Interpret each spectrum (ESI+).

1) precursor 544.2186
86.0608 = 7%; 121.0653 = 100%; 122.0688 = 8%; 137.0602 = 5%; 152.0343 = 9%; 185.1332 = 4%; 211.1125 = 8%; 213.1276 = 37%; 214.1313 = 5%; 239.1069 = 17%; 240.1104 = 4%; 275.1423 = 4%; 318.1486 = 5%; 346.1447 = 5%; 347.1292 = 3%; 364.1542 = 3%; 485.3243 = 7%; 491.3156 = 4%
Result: No confident match or formula. RT = 672 s

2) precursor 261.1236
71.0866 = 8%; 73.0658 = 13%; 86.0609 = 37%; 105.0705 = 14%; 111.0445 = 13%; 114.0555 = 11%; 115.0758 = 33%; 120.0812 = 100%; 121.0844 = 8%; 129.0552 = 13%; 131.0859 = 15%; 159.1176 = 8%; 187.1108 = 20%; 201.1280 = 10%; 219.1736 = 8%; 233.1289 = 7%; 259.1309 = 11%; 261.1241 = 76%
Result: Composition C14H17N2O3+; not identified further. Class: Carboxylic acids and derivatives. Confidence 1.00. RT = 674 s.
Peaks:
  71.0866 C5H11+
  73.0658 C4H9O+
  86.0609 C4H8NO+
  105.0705 C8H9+
  111.0445 C6H7O2+
  114.0555 C5H8NO2+
  115.0758 C6H11O2+
  120.0812 C8H10N+
  129.0552 C6H9O3+
  131.0859 C10H11+
  159.1176 C12H15+
  233.1289 C13H17N2O2+
  261.1241 precursor

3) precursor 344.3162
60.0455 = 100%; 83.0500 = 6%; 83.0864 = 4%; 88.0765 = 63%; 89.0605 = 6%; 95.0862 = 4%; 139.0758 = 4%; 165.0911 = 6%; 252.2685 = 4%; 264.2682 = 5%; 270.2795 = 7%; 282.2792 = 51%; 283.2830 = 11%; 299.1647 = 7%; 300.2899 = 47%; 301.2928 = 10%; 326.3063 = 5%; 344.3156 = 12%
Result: Composition C20H42NO3+; not identified further. Confidence 0.98. RT = 674 s.
Ranked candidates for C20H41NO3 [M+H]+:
  4-(hydroxymethyl)-2-methyl-6-tetradecyl-1,3-oxazinan-5-ol, CCCCCCCCCCCCCCC1OC(C)NC(CO)C1O 0.39
  other 0.61
Peaks:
  60.0455 C2H6NO+
  83.0500 C5H7O+
  88.0765 C4H10NO+
  139.0758 C8H11O2+
  252.2685 C17H34N+
  264.2682 C18H34N+
  270.2795 C17H36NO+
  282.2792 C18H36NO+
  300.2899 C18H38NO2+
  326.3063 C20H40NO2+
  344.3156 precursor

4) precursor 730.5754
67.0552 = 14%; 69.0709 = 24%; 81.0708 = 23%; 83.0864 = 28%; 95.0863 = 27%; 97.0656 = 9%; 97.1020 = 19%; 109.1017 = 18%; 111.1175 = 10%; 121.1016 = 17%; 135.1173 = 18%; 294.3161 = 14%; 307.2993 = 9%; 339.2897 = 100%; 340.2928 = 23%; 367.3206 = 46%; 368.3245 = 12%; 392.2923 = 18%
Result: Composition C41H81NO7P+; not identified further. Confidence 1.00. RT = 675 s.
Peaks:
  67.0552 C5H7+
  69.0709 C5H9+
  81.0708 C6H9+
  83.0864 C6H11+
  95.0863 C7H11+
  97.0656 C6H9O+
  97.1020 C7H13+
  109.1017 C8H13+
  111.1175 C8H15+
  121.1016 C9H13+
  135.1173 C10H15+
  294.3161 C20H40N+
  307.2993 C21H39O+
  339.2897 C21H39O3+
  367.3206 C23H43O3+
  392.2923 C20H43NO4P+

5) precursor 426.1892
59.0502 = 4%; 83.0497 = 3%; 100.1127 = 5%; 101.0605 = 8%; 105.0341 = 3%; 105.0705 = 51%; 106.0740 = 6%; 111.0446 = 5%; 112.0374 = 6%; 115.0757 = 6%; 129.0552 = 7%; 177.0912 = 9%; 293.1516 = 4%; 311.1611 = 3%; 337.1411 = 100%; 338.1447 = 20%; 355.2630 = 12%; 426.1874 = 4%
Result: Likely formula C22H29NO6 ([M+Na]+, ion C22H29NNaO6+). Confidence 0.93. RT = 675 s.
Peaks:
  59.0502 C3H7O+
  100.1127 C6H14N+
  101.0605 C5H9O2+
  105.0705 C8H9+
  111.0446 C6H7O2+
  112.0374 C3H7NNaO2+
  115.0757 C6H11O2+
  129.0552 C6H9O3+
  177.0912 C11H13O2+
  293.1516 C18H22NaO2+
  337.1411 C19H22NaO4+
  426.1874 precursor

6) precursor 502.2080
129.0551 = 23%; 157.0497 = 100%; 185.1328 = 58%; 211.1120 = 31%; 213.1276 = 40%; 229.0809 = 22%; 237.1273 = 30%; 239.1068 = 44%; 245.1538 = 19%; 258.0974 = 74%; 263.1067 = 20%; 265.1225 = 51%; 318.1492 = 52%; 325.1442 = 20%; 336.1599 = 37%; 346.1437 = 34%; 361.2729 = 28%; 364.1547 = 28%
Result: Likely formula C26H31NO9 ([M+H]+, ion C26H32NO9+). Confidence 0.95. RT = 676 s.
Peaks:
  129.0551 C6H9O3+
  157.0497 C7H9O4+
  185.1328 C14H17+
  211.1120 C15H15O+
  213.1276 C15H17O+
  237.1273 C17H17O+
  239.1068 C16H15O2+
  245.1538 C16H21O2+
  258.0974 C11H16NO6+
  263.1067 C18H15O2+
  265.1225 C18H17O2+
  318.1492 C21H20NO2+
  325.1442 C20H21O4+
  336.1599 C21H22NO3+
  346.1437 C19H22O6+•
  364.1547 C22H22NO4+

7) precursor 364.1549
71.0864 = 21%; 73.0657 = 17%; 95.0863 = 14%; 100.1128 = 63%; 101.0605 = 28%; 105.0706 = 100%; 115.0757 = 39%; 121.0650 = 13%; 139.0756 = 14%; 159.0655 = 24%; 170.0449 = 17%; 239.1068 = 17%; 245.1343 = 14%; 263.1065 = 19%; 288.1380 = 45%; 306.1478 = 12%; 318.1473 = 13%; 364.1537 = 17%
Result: Ion formula probably C22H22NO4+. Confidence 0.90. RT = 677 s.
Peaks:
  71.0864 C5H11+
  73.0657 C4H9O+
  95.0863 C7H11+
  100.1128 C6H14N+
  101.0605 C5H9O2+
  105.0706 C8H9+
  115.0757 C6H11O2+
  121.0650 C8H9O+
  139.0756 C8H11O2+
  159.0655 C7H11O4+
  170.0449 C7H8NO4+
  239.1068 C16H15O2+
  245.1343 C19H17+
  263.1065 C18H15O2+
  288.1380 C20H18NO+
  364.1537 precursor

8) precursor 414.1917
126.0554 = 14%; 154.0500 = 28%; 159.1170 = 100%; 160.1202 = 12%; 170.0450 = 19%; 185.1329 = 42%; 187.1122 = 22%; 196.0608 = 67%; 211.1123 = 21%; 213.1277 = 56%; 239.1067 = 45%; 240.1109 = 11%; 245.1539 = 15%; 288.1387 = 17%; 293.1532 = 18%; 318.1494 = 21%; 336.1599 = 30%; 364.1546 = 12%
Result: Likely formula C23H27NO6 ([M+H]+, ion C23H28NO6+). Confidence 0.88. RT = 678 s.
Peaks:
  126.0554 C6H8NO2+
  154.0500 C7H8NO3+
  159.1170 C12H15+
  170.0450 C7H8NO4+
  185.1329 C14H17+
  187.1122 C13H15O+
  196.0608 C9H10NO4+
  211.1123 C15H15O+
  213.1277 C15H17O+
  239.1067 C16H15O2+
  245.1539 C16H21O2+
  288.1387 C20H18NO+
  293.1532 C20H21O2+
  318.1494 C21H20NO2+
  336.1599 C21H22NO3+
  364.1546 C22H22NO4+

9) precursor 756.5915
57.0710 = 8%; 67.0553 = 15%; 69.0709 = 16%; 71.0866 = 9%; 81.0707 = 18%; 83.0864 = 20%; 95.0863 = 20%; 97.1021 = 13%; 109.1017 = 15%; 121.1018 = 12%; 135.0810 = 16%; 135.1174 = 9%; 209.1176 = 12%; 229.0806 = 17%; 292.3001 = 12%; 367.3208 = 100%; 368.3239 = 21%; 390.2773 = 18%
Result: Likely formula C43H82NO7P ([M+H]+, ion C43H83NO7P+). Class: Glycerophospholipids. Confidence 0.97. RT = 678 s.
Peaks:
  57.0710 C4H9+
  67.0553 C5H7+
  69.0709 C5H9+
  71.0866 C5H11+
  81.0707 C6H9+
  83.0864 C6H11+
  95.0863 C7H11+
  97.1021 C7H13+
  109.1017 C8H13+
  121.1018 C9H13+
  135.0810 C9H11O+
  135.1174 C10H15+
  209.1176 C12H17O3+
  292.3001 C20H38N+
  367.3208 C23H43O3+
  390.2773 C20H41NO4P+

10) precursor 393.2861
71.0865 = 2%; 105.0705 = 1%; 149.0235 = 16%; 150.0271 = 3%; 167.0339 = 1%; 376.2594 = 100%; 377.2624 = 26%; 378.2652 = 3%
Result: Ion formula probably C21H37N4O3+. Confidence 0.64. RT = 680 s.
Ranked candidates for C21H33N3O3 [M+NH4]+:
  CC(C)(C)C(=O)Nc1cc(NC(=O)C(C)(C)C)cc(NC(=O)C(C)(C)C)c1 0.25
  other 0.75
Peaks:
  149.0235 C8H5O3+
  376.2594 C21H34N3O3+

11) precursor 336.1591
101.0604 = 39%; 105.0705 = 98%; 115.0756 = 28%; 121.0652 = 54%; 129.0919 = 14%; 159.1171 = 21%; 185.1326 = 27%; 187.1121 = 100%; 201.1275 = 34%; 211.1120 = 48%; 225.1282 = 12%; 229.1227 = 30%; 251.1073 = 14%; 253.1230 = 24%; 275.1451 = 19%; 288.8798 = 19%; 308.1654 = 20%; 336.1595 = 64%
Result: Composition C21H22NO3+; not identified further. Confidence 0.99. RT = 680 s.
Peaks:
  101.0604 C5H9O2+
  105.0705 C8H9+
  115.0756 C6H11O2+
  121.0652 C8H9O+
  129.0919 C7H13O2+
  159.1171 C12H15+
  185.1326 C14H17+
  187.1121 C13H15O+
  201.1275 C14H17O+
  211.1120 C15H15O+
  225.1282 C16H17O+
  229.1227 C15H17O2+
  251.1073 C17H15O2+
  253.1230 C17H17O2+
  275.1451 C20H19O+
  308.1654 C20H22NO2+
  336.1595 precursor

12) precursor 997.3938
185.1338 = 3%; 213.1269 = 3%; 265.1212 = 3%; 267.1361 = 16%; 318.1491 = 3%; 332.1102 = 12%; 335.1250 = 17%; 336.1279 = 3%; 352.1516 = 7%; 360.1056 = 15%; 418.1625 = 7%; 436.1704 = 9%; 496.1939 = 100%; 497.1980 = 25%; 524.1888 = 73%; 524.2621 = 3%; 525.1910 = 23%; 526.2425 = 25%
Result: No confident match or formula. RT = 683 s

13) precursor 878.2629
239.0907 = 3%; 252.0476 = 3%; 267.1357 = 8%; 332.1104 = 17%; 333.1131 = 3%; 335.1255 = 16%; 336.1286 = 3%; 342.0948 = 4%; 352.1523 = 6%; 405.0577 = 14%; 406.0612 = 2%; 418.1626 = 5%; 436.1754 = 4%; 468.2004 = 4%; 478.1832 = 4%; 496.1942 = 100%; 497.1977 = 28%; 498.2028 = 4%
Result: Not annotated. RT = 684 s

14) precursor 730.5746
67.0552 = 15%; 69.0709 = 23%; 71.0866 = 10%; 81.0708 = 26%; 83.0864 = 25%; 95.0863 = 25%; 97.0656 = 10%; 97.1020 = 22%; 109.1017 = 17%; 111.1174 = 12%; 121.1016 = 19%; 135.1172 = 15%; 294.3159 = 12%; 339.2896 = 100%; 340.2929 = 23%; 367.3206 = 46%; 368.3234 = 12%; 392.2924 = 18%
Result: Composition C41H81NO7P+; not identified further. Confidence 1.00. RT = 686 s.
Peaks:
  67.0552 C5H7+
  69.0709 C5H9+
  71.0866 C5H11+
  81.0708 C6H9+
  83.0864 C6H11+
  95.0863 C7H11+
  97.0656 C6H9O+
  97.1020 C7H13+
  109.1017 C8H13+
  111.1174 C8H15+
  121.1016 C9H13+
  135.1172 C10H15+
  294.3159 C20H40N+
  339.2896 C21H39O3+
  367.3206 C23H43O3+
  392.2924 C20H43NO4P+

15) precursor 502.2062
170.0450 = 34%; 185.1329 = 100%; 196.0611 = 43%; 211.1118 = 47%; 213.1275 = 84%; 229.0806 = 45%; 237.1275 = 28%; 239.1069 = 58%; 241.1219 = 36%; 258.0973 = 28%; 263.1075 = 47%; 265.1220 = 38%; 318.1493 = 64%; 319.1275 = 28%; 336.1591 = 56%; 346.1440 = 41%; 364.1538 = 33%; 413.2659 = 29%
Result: Likely formula C26H31NO9 ([M+H]+, ion C26H32NO9+). Confidence 0.93. RT = 686 s.
Peaks:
  170.0450 C7H8NO4+
  185.1329 C14H17+
  196.0611 C9H10NO4+
  211.1118 C15H15O+
  213.1275 C15H17O+
  237.1275 C17H17O+
  239.1069 C16H15O2+
  241.1219 C16H17O2+
  258.0973 C11H16NO6+
  263.1075 C18H15O2+
  265.1220 C18H17O2+
  318.1493 C21H20NO2+
  319.1275 C13H21NO8+•
  336.1591 C21H22NO3+
  346.1440 C19H22O6+•
  364.1538 C22H22NO4+

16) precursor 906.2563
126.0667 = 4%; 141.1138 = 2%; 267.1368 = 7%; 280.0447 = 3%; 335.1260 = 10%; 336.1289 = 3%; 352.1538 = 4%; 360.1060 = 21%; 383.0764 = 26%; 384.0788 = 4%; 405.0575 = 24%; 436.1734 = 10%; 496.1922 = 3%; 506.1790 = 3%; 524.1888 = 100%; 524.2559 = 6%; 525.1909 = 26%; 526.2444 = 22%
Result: Not annotated. RT = 686 s

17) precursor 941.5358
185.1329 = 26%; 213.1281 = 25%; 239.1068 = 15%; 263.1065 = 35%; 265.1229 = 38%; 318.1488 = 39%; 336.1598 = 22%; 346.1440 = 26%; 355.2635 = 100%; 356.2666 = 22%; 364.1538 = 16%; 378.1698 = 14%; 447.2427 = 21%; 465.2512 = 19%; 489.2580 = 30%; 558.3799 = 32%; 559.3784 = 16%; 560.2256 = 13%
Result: Not annotated. RT = 691 s

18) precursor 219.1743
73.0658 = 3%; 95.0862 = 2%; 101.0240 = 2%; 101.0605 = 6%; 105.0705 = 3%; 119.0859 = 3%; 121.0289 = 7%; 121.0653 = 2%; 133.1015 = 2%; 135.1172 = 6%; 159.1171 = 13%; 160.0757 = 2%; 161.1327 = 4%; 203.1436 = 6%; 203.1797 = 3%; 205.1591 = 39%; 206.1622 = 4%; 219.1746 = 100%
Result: Composition C15H23O+; not identified further. Confidence 1.00. RT = 695 s.
Ranked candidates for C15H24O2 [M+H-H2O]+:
  2,6-di-tert-butyl-4-methoxyphenol, COc1cc(C(C)(C)C)c(O)c(C(C)(C)C)c1 0.12
  3,5-Di-tert-butyl-4-hydroxybenzyl alcohol, CC(C)(C)c1cc(CO)cc(C(C)(C)C)c1O 0.10
  other 0.78
Peaks:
  73.0658 C4H9O+
  95.0862 C7H11+
  105.0705 C8H9+
  119.0859 C9H11+
  121.0653 C8H9O+
  133.1015 C10H13+
  135.1172 C10H15+
  159.1171 C12H15+
  161.1327 C12H17+
  203.1436 C14H19O+
  205.1591 C14H21O+
  219.1746 precursor

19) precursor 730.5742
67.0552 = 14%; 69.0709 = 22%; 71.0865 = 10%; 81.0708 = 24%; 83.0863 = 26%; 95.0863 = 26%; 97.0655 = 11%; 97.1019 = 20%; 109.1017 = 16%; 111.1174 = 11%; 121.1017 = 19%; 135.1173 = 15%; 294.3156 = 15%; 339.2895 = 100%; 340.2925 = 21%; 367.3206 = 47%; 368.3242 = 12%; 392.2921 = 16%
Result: Composition C41H81NO7P+; not identified further. Confidence 1.00. RT = 696 s.
Peaks:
  67.0552 C5H7+
  69.0709 C5H9+
  71.0865 C5H11+
  81.0708 C6H9+
  83.0863 C6H11+
  95.0863 C7H11+
  97.0655 C6H9O+
  97.1019 C7H13+
  109.1017 C8H13+
  111.1174 C8H15+
  121.1017 C9H13+
  135.1173 C10H15+
  294.3156 C20H40N+
  339.2895 C21H39O3+
  367.3206 C23H43O3+
  392.2921 C20H43NO4P+

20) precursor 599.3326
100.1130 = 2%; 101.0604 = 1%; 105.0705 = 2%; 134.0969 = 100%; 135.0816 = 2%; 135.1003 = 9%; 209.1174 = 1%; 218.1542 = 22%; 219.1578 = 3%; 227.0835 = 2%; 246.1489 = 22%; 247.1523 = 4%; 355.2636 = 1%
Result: Not annotated. RT = 697 s

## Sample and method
Organism: Fusarium fujikuroi
Acquired on: Q Exactive
This injection: treatment: unconditioned medium control; medium: low-nitrogen ICI medium (6 mM NH4NO3); material: culture extract
Project: Fusarium
Keywords: Co-Culture 10% ICI 100% ICI
Repository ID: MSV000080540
